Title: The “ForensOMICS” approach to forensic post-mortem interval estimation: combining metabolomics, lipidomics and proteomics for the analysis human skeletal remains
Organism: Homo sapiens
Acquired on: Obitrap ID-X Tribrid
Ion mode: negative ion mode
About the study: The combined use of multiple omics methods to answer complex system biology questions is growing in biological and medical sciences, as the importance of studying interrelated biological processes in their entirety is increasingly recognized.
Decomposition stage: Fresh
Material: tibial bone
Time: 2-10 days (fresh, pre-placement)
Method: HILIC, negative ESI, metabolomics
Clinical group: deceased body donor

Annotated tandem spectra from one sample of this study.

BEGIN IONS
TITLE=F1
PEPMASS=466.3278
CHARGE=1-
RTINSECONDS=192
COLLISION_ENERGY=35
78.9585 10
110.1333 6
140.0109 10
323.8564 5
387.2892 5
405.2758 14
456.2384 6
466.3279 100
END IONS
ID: Composition C23H49NO6P-; not identified further. Likely class: Glycerophospholipids.
Assigned peaks: 466.3279 = C23H49NO6P- precursor | 405.2758 = C21H42O5P- (loss of C2H7NO) | 140.0109 = C2H7NO4P- | 78.9585 = O3P-

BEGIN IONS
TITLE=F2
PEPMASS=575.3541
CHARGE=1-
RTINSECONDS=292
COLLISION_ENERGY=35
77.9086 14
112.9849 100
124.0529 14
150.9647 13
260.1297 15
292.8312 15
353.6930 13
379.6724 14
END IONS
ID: Ion C31H50F3O6-, likely [M+CF3COO]- of C29H50O4; structure open. This ion alone may not settle the call.
Assigned peaks: 112.9849 = C2F3O2-

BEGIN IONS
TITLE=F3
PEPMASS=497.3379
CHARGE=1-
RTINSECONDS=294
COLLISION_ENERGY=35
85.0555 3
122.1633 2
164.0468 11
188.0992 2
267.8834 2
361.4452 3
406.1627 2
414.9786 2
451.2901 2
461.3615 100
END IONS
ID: Ion C29H50ClO4-, likely [M+Cl]- of C29H50O4; structure open. This ion alone may not settle the call.
Assigned peaks: 461.3615 = C29H49O4- (loss of HCl)

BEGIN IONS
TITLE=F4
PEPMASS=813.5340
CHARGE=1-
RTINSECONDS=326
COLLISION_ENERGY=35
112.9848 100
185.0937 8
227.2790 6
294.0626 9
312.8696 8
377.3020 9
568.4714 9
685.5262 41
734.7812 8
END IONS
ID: Composition C41H79N2NaO10P-; not identified further. This ion alone may not settle the call.
Assigned peaks: 112.9848 = C2H2NaO4-

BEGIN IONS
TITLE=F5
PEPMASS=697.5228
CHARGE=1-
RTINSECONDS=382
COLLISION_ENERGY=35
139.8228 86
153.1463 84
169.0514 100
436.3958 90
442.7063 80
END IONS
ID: Unassigned.

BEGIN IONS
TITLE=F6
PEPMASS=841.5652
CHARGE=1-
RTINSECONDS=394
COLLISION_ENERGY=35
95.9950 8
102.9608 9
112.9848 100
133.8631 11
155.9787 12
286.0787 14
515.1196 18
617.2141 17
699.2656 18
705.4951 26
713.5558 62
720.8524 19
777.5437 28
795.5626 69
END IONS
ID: Composition C43H83N2NaO10P-; not identified further. This ion alone may not settle the call.
Assigned peaks: 795.5626 = C42H81N2NaO8P- (loss of CH2O2) | 112.9848 = C2H2NaO4-

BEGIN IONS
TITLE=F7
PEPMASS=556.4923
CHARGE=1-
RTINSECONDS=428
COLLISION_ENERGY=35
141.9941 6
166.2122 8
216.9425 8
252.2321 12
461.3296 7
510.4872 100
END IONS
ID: Composition C33H66NO5-; not identified further. Likely class: Sphingolipids.
Assigned peaks: 510.4872 = C32H64NO3- (loss of CH2O2) | 252.2321 = C16H30NO-

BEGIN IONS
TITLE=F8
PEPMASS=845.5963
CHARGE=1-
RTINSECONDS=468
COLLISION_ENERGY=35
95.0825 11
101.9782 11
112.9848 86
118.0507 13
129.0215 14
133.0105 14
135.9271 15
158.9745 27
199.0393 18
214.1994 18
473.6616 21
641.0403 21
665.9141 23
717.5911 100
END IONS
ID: Composition C43H87N2NaO10P-; not identified further. This ion alone may not settle the call.
Assigned peaks: 133.0105 = C2H6NaO5- | 118.0507 = C4H8NO3- | 112.9848 = C2H2NaO4-

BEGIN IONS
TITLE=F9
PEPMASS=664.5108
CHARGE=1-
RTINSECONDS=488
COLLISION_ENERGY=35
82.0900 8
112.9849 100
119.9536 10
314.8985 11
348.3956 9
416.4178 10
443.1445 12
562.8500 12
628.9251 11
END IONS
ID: Composition C37H71NNaO7-; not identified further. This ion alone may not settle the call.
Assigned peaks: 112.9849 = C2H2NaO4-

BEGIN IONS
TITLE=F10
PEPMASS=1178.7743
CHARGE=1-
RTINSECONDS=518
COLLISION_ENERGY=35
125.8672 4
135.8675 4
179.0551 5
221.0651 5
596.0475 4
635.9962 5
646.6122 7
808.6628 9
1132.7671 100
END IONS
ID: Composition C61H112NO20-; not identified further. Likely class: Sphingolipids.
Assigned peaks: 1132.7671 = C60H110NO18- (loss of CH2O2) | 808.6628 = C48H90NO8- | 221.0651 = C8H13O7- | 179.0551 = C6H11O6-

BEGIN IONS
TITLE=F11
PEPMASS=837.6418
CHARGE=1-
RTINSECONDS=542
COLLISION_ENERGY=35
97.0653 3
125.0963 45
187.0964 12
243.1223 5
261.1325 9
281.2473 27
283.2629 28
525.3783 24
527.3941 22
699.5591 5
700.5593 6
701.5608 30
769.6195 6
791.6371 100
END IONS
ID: Composition C49H89O10-; not identified further. Likely class: Glycerolipids.
Assigned peaks: 791.6371 = C48H87O8- (loss of CH2O2) | 769.6195 = C45H85O9- (loss of C4H4O) | 701.5608 = C40H77O9- | 527.3941 = C30H55O7- | 525.3783 = C30H53O7- | 283.2629 = C18H35O2- | 281.2473 = C18H33O2- | 261.1325 = C12H21O6- | 243.1223 = C12H19O5- | 187.0964 = C9H15O4- | 125.0963 = C8H13O-

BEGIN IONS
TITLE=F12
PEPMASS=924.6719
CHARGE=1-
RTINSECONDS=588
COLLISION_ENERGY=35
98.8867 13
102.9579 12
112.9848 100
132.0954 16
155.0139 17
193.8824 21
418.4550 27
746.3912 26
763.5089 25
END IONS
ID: Composition C50H95NNaO12-; not identified further. This ion alone may not settle the call.
Assigned peaks: 112.9848 = C2H2NaO4-
